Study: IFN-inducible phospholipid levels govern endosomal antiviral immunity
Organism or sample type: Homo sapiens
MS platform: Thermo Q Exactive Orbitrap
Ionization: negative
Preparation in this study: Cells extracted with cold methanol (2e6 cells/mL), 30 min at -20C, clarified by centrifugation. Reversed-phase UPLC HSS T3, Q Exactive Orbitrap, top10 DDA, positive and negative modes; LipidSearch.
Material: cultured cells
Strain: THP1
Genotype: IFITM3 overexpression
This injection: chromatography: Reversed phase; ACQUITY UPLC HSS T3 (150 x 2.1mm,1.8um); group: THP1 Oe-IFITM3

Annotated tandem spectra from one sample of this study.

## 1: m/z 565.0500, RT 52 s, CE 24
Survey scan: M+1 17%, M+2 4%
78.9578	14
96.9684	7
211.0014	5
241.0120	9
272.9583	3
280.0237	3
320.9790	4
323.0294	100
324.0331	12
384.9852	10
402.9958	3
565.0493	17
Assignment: C15H24N2O17P2, seen as [M-H]-. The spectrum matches Uridine diphosphate glucose, O=c1ccn(C2OC(COP(=O)(O)OP(=O)(O)OC3OC(CO)C(O)C(O)C3O)C(O)C2O)c(=O)[nH]1 (MSI level 2). Regioisomers cannot be ruled out by MS2. Compound class: Nucleosides, nucleotides, and analogues > Pyrimidine nucleotides.
Fragment ions: 565.0493 precursor; 402.9958 C9H13N2O12P2-; 384.9852 C9H11N2O11P2-; 323.0294 C9H12N2O9P-; 320.9790 C6H11O11P2-; 280.0237 C8H11NO8P-; 241.0120 C6H10O8P-; 211.0014 C5H8O7P-

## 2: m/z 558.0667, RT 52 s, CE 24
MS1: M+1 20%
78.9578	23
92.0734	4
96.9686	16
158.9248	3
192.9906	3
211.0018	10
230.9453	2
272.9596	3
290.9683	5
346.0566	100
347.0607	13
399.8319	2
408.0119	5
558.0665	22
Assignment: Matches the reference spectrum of Adenosine 5'-diphosphoribose. Formula C15H23N5O14P2, ion [M-H]-, structure Nc1ncnc2c1ncn2C1OC(COP(=O)(O)OP(=O)(O)OCC2OC(O)C(O)C2O)C(O)C1O. Ambiguous: Nc1ncnc2c1ncn2C1OC(COP(=O)(O)OP(=O)(O)OCC(O)C(O)C(O)C=O)C(O)C1O fits too.
Fragment ions: 558.0665 precursor; 346.0566 C10H13N5O7P-; 290.9683 C5H9O10P2-; 211.0018 C5H8O7P-

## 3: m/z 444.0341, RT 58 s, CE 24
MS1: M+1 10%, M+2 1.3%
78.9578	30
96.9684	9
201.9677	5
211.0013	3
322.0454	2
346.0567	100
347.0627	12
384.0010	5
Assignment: Likely formula C10H17N5O11P2 ([M-H]-, ion C10H16N5O11P2-).
Structure candidates for C10H17N5O11P2 [M-H]-, most likely first: Nc1ncnc2c1NC(O)N2C1OC(COP(=O)(O)OP(=O)(O)O)C(O)C1O, p=12%; NC1=NC(OP(=O)(O)O)c2ncn(C3OC(COP(=O)(O)O)C(O)C3O)c2N1 (in silico), p=9%; N=C1Nc2c(ncn2C2OC(COP(=O)(O)OP(=O)(O)O)C(O)C2O)C(O)N1, p=8%; other, p=71%
Fragment ions: 384.0010 C9H12N3O10P2- loss of CH4N2O; 346.0567 C10H13N5O7P- loss of H3PO4; 201.9677 C2H6NO6P2-

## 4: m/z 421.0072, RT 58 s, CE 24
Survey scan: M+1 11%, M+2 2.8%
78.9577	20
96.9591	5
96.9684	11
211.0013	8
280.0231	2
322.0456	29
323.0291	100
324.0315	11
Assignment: Composition C9H15N2O13P2-; not identified further. This ion alone may not settle the call.
Fragment ions: 323.0291 C9H12N2O9P- loss of H3PO4; 211.0013 C5H8O7P-

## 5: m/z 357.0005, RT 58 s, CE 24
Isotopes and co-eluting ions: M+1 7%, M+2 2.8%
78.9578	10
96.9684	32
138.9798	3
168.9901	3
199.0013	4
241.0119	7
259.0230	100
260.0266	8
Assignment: Composition C6H15O13P2-; not identified further. This ion alone may not settle the call.
Fragment ions: 259.0230 C6H12O9P- loss of H3PO4; 199.0013 C4H8O7P-

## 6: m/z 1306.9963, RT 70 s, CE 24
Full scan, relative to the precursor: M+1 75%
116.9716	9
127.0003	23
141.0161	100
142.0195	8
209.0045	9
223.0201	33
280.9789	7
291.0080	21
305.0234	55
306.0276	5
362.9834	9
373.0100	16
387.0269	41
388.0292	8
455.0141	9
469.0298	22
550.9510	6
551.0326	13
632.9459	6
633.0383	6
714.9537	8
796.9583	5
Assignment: Unknown.

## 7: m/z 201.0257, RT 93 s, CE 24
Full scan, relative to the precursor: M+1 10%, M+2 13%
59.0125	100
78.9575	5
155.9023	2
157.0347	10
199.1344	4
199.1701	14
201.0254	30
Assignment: Unknown.

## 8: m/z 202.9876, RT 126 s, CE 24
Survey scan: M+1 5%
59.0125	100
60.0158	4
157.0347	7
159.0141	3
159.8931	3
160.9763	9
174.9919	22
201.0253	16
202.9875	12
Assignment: No annotation.

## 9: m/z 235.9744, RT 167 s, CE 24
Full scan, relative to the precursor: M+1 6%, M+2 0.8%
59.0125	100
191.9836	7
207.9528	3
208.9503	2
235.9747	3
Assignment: No confident match or formula.

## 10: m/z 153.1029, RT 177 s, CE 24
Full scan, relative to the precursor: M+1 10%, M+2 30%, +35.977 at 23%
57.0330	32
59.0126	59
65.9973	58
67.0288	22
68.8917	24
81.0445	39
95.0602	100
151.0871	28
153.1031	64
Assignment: Unassigned.

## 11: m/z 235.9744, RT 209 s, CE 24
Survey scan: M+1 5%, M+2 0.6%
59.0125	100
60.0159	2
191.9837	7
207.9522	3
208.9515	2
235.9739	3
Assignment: Unassigned.

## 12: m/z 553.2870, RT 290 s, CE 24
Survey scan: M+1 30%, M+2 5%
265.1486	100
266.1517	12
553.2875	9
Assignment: Composition C24H50NaO8S2-; not identified further. This ion alone may not settle the call.
Fragment ions: 553.2875 precursor; 265.1486 C12H25O4S-

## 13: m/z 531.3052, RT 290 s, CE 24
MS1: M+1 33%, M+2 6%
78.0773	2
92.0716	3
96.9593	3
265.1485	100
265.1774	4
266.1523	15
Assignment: Composition C24H51O8S2-; not identified further. Likely class: Organic sulfuric acids and derivatives. This ion alone may not settle the call.
Fragment ions: 265.1485 C12H25O4S-

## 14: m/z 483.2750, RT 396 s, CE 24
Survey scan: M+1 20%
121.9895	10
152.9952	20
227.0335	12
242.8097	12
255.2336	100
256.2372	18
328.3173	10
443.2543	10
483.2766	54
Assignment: LPG 16:0, C22H45O9P, [M-H]-; lysophosphatidylglycerol by its class-specific fragments.
Fragment ions: 483.2766 precursor; 255.2336 C16H31O2-; 227.0335 C6H12O7P-; 152.9952 C3H6O5P-

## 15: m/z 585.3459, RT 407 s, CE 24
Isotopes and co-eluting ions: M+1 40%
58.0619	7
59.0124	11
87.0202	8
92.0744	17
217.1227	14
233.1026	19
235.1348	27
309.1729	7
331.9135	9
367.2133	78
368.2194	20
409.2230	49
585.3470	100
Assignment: Likely formula C34H50O8 ([M-H]-, ion C34H49O8-). Likely class: Benzene and substituted derivatives.
Structure candidates for C34H50O8 [M-H]-, most likely first: Cc1cc(CCC(=O)OCCOCCOCCOC(=O)CCc2cc(C)c(O)c(C(C)(C)C)c2)cc(C(C)(C)C)c1O, p=26%; CCCCc1cc(CCC(=O)OCCOCCOCCOC(=O)CCc2cc(C)c(O)c(CCCC)c2)cc(C)c1O, p=10%; other, p=64%
Fragment ions: 585.3470 precursor; 409.2230 C22H33O7-; 367.2133 C20H31O6-; 235.1348 C14H19O3-; 233.1026 C10H17O6-

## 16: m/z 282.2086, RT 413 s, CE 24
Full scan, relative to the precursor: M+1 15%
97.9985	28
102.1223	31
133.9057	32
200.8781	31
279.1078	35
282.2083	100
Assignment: No annotation.

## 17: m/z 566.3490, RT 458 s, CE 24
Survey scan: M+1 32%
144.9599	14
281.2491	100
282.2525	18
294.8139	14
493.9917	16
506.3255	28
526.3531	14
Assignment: Fragments are those of a lysophosphatidylcholine. Mass fits LPC 18:1, C26H52NO7P, as [M+HCOO]-. The chain is known only by its carbons and double bonds.
Fragment ions: 506.3255 C25H49NO7P- loss of C2H4O2; 281.2491 C18H33O2-

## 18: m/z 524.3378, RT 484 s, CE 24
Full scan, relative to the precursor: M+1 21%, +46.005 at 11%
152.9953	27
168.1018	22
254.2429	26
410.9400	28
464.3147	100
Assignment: Composition C25H51NO8P-; not identified further. Likely class: Glycerophospholipids.
Fragment ions: 464.3147 C23H47NO6P- loss of C2H4O2; 152.9953 C3H6O5P-

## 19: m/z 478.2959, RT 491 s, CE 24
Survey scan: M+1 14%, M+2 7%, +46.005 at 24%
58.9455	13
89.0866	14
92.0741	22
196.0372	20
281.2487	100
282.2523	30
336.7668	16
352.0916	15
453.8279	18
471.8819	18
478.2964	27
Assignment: LPE 18:1, C23H46NO7P, [M-H]-; lysophosphatidylethanolamine by its class-specific fragments.
Fragment ions: 478.2964 precursor; 281.2487 C18H33O2-

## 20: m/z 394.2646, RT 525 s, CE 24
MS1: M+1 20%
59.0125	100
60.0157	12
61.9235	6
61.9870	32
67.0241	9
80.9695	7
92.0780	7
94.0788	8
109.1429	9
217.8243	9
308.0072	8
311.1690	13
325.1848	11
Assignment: No annotation.

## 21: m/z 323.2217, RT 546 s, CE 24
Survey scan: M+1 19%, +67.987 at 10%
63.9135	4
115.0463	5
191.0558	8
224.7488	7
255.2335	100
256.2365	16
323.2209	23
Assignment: Composition C17H32NaO4-; not identified further. This ion alone may not settle the call.
Fragment ions: 323.2209 precursor; 255.2335 C16H31O2- loss of CHNaO2

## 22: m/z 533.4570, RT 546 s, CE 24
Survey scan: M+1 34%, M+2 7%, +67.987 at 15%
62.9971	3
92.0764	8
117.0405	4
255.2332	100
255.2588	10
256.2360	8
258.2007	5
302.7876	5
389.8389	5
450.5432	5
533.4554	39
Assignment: Composition C32H62NaO4-; not identified further. This ion alone may not settle the call.
Fragment ions: 533.4554 precursor; 255.2332 C16H31O2-

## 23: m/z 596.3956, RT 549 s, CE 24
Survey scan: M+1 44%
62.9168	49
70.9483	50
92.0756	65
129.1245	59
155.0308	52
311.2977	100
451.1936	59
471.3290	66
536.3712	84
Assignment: Fragments are those of a lysophosphatidylcholine. Mass fits LPC 20:0, C28H58NO7P, as [M+HCOO]-. Branching and the place of the chain on the backbone are not determined.

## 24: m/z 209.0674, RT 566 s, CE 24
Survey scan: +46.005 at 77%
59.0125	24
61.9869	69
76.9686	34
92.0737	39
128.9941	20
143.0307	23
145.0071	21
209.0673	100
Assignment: No confident match or formula.

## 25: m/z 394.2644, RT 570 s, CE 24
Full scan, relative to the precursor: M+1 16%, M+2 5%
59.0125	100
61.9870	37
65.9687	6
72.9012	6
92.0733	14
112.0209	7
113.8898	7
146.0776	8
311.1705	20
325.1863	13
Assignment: No annotation.
